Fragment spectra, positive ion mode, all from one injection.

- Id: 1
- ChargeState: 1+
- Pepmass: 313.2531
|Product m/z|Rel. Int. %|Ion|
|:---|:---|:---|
|239.2374|7||
|173.1328|9|C13H17+|
|159.1170|9||
|145.1013|13||
|123.1169|21|C9H15+|
|111.1169|8|C8H15+|
|109.1013|56|C8H13+|
|97.1013|26|C7H13+|
|95.0856|100|C7H11+|
|83.0857|48|C6H11+|
|81.0701|70|C6H9+|
|71.0859|11|C5H11+|
|71.0495|13|C4H7O+|
|69.0703|33|C5H9+|
|67.0547|37|C5H7+|
|57.0704|16|C4H9+|
|57.0341|27|C3H5O+|
|55.0548|15|C4H7+|
//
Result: Ion formula C22H33O+; adduct and structure open. (p = 0.98). RT 7.4 min.

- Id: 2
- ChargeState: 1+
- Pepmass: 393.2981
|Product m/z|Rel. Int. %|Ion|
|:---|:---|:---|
|393.2979|100|C24H41O4+ (precursor)|
|375.2868|5||
|343.2632|3|C23H35O2+ loss of CH6O2|
|135.1167|3||
|133.1012|4||
|121.1009|5||
|119.0855|4|C9H11+|
|113.0596|4|C6H9O2+|
|109.1011|5|C8H13+|
|107.0856|5|C8H11+|
|105.0700|3|C8H9+|
|95.0855|12|C7H11+|
|93.0699|4|C7H9+|
|83.0856|4|C6H11+|
|81.0700|11|C6H9+|
|69.0702|4|C5H9+|
|67.0546|4|C5H7+|
|55.0548|3|C4H7+|
//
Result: Formula C24H40O4 ([M+H]+), rings plus double bonds: 5. No structure assigned. RT 7.4 min.

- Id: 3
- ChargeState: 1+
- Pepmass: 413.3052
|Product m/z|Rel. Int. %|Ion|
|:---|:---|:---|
|413.3045|100|C27H41O3+ (precursor)|
|395.2938|20|C27H39O2+ loss of H2O|
|377.2833|16|C27H37O+ loss of 2 H2O|
|287.2013|15|C19H27O2+|
|277.2162|12|C18H29O2+|
|173.0960|6|C12H13O+|
|161.0965|7|C11H13O+|
|159.1169|7||
|147.1167|7||
|135.1167|11||
|133.1013|7||
|121.1014|9||
|109.1013|18|C8H13+|
|107.0855|14|C8H11+|
|95.0856|20|C7H11+|
|93.0698|8|C7H9+|
|81.0701|16|C6H9+|
|69.0702|16|C5H9+|
//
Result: Ion formula C27H41O3+; adduct and structure open. (p = 1.00). RT 7.4 min.

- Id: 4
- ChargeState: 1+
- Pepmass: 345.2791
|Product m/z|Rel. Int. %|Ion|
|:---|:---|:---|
|345.2796|100|C23H37O2+ (precursor)|
|313.2526|23|C22H33O+ loss of CH4O|
|175.1479|24|C13H19+|
|161.1325|38|C12H17+|
|159.1169|26||
|147.1168|33||
|145.1011|33||
|133.1012|45||
|131.0856|22||
|121.1012|22||
|119.0856|58|C9H11+|
|105.0699|41|C8H9+|
|95.0856|43|C7H11+|
|93.0699|29|C7H9+|
|91.0542|27|C7H7+|
|81.0700|35|C6H9+|
|69.0703|20|C5H9+|
|67.0546|23|C5H7+|
//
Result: Ion formula C23H37O2+; adduct and structure open. (p = 1.00). RT 7.4 min.

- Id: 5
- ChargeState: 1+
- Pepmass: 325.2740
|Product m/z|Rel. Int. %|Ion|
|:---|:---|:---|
|307.2637|39|C20H35O2+ loss of H2O|
|147.1171|8||
|137.1326|12|C10H17+|
|135.1167|9||
|123.1169|36|C9H15+|
|121.1012|11||
|109.1013|53|C8H13+|
|107.0855|11|C8H11+|
|97.1012|12|C7H13+|
|95.0856|83|C7H11+|
|93.0700|11|C7H9+|
|83.0858|15|C6H11+|
|81.0701|100|C6H9+|
|71.0859|9|C5H11+|
|69.0702|17|C5H9+|
|67.0546|54|C5H7+|
|57.0704|19|C4H9+|
|55.0547|8|C4H7+|
//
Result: Ion formula C20H37O3+; adduct and structure open. (p = 1.00). RT 7.5 min.

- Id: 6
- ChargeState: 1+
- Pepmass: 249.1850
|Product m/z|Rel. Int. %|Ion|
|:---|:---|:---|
|249.1849|70|C16H25O2+ (precursor)|
|213.1631|11||
|147.1168|14||
|135.1168|33||
|133.1012|15||
|131.0857|9||
|121.1012|78||
|119.0855|11|C9H11+|
|109.1011|14|C8H13+|
|107.0855|44|C8H11+|
|105.0699|10|C8H9+|
|95.0855|32|C7H11+|
|93.0699|100|C7H9+|
|91.0542|18|C7H7+|
|81.0700|34|C6H9+|
|79.0544|37|C6H7+|
|69.0703|9|C5H9+|
|67.0546|32|C5H7+|
//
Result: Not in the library, but it fragments like FA 18:4 offset by -28.0313 = -C2H4. Formula C16H24O2, [M+H]+. Suggests C2H4 fewer (chain two carbons shorter). The scaffold is a hypothesis. RT 7.5 min.

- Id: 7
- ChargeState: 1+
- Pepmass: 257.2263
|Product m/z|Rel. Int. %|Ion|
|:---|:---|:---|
|257.2264|100|C19H29+ (precursor)|
|175.1482|16|C13H19+ loss of C6H10|
|161.1324|17|C12H17+ loss of C7H12|
|147.1173|11||
|145.1012|16||
|135.1170|10||
|133.1012|21||
|131.0855|37||
|121.1013|12||
|119.0856|13|C9H11+|
|117.0699|10|C9H9+|
|107.0853|8|C8H11+|
|105.0701|11|C8H9+|
|95.0855|14|C7H11+|
|93.0700|10|C7H9+|
|91.0543|16|C7H7+|
|81.0701|12|C6H9+|
|67.0546|10|C5H7+|
//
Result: Ion formula C19H29+; adduct and structure open. (p = 1.00). RT 7.5 min.

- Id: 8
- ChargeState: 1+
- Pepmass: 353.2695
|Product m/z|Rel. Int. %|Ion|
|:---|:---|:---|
|335.2951|34||
|321.2423|100|C20H33O3+ loss of CH4O|
|149.1325|21|C11H17+|
|147.1170|20||
|135.1168|38||
|121.1012|46||
|119.0856|16|C9H11+|
|111.0442|35|C6H7O2+|
|109.1013|37|C8H13+|
|107.0855|23|C8H11+|
|97.1012|17|C7H13+|
|95.0856|49|C7H11+|
|93.0700|23|C7H9+|
|83.0857|23|C6H11+|
|81.0701|46|C6H9+|
|71.0859|16|C5H11+|
|69.0702|18|C5H9+|
|67.0546|25|C5H7+|
//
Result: Ion formula C21H37O4+; adduct and structure open. (p = 1.00). RT 7.5 min.

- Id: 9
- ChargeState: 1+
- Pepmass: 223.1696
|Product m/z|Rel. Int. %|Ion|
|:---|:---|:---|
|223.1691|18|C14H23O2+ (precursor)|
|205.1591|5|C14H21O+ loss of H2O|
|187.1479|13|C14H19+ loss of 2 H2O|
|163.1480|9|C12H19+ loss of C2H4O2|
|149.0966|5|C10H13O+ loss of C4H10O|
|145.1012|7||
|131.0855|6||
|123.1170|5|C9H15+|
|121.1011|19||
|109.1012|36|C8H13+|
|107.0856|15|C8H11+|
|95.0855|100|C7H11+|
|93.0699|13|C7H9+|
|83.0856|4|C6H11+|
|81.0701|80|C6H9+|
|79.0544|10|C6H7+|
|69.0702|6|C5H9+|
|67.0546|32|C5H7+|
//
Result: Ion formula C14H23O2+; adduct and structure open. (p = 1.00). RT 7.5 min.

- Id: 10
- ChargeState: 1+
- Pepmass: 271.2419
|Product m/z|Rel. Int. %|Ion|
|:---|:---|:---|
|271.2420|100|C20H31+ (precursor)|
|189.1637|8|C14H21+ loss of C6H10|
|187.1478|14|C14H19+ loss of C6H12|
|173.1326|26|C13H17+ loss of C7H14|
|159.1169|24||
|147.1164|7||
|145.1012|28||
|133.1010|8||
|131.0856|32||
|121.1013|11||
|119.0857|9|C9H11+|
|117.0699|7|C9H9+|
|105.0699|11|C8H9+|
|95.0856|11|C7H11+|
|93.0700|8|C7H9+|
|81.0701|10|C6H9+|
|67.0546|8|C5H7+|
|57.0704|7|C4H9+|
//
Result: Ion formula C20H31+; adduct and structure open. (p = 1.00). RT 7.5 min.

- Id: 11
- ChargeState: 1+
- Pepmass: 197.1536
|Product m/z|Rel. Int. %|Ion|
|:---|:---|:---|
|197.1535|100|C12H21O2+ (precursor)|
|127.0753|9|C7H11O2+ loss of C5H10|
|113.0597|17|C6H9O2+ loss of C6H12|
|109.1013|7|C8H13+ loss of C4H8O2|
|99.0441|10|C5H7O2+ loss of C7H14|
|97.0648|5|C6H9O+|
|95.0856|21|C7H11+|
|93.0700|6|C7H9+|
|83.0856|5|C6H11+|
|81.0701|18|C6H9+|
|81.0339|5|C5H5O+|
|71.0858|6|C5H11+|
|71.0131|56|C3H3O2+|
|69.0703|17|C5H9+|
|68.9975|7|C3HO2+|
|67.0546|12|C5H7+|
|57.0704|16|C4H9+|
|55.0548|7|C4H7+|
//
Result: Ion formula C12H21O2+; adduct and structure open. (p = 0.99). RT 7.6 min.

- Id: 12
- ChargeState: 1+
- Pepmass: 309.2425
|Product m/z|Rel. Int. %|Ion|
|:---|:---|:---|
|277.2163|44|C18H29O2+ loss of CH4O|
|221.1902|100|C15H25O+ loss of C4H8O2|
|151.1118|13|C10H15O+|
|149.1324|12|C11H17+|
|135.1168|19||
|121.1012|41||
|119.0856|14|C9H11+|
|109.1013|15|C8H13+|
|109.0648|12|C7H9O+|
|107.0856|36|C8H11+|
|95.0856|36|C7H11+|
|93.0699|33|C7H9+|
|83.0857|12|C6H11+|
|81.0701|36|C6H9+|
|79.0544|20|C6H7+|
|69.0702|16|C5H9+|
|67.0546|20|C5H7+|
|57.0340|11|C3H5O+|
//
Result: Ion formula C19H33O3+; adduct and structure open. (p = 1.00). RT 7.6 min.

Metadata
Source given for the study: environmental samples
Mass spectrometer: Q Exactive
Preparation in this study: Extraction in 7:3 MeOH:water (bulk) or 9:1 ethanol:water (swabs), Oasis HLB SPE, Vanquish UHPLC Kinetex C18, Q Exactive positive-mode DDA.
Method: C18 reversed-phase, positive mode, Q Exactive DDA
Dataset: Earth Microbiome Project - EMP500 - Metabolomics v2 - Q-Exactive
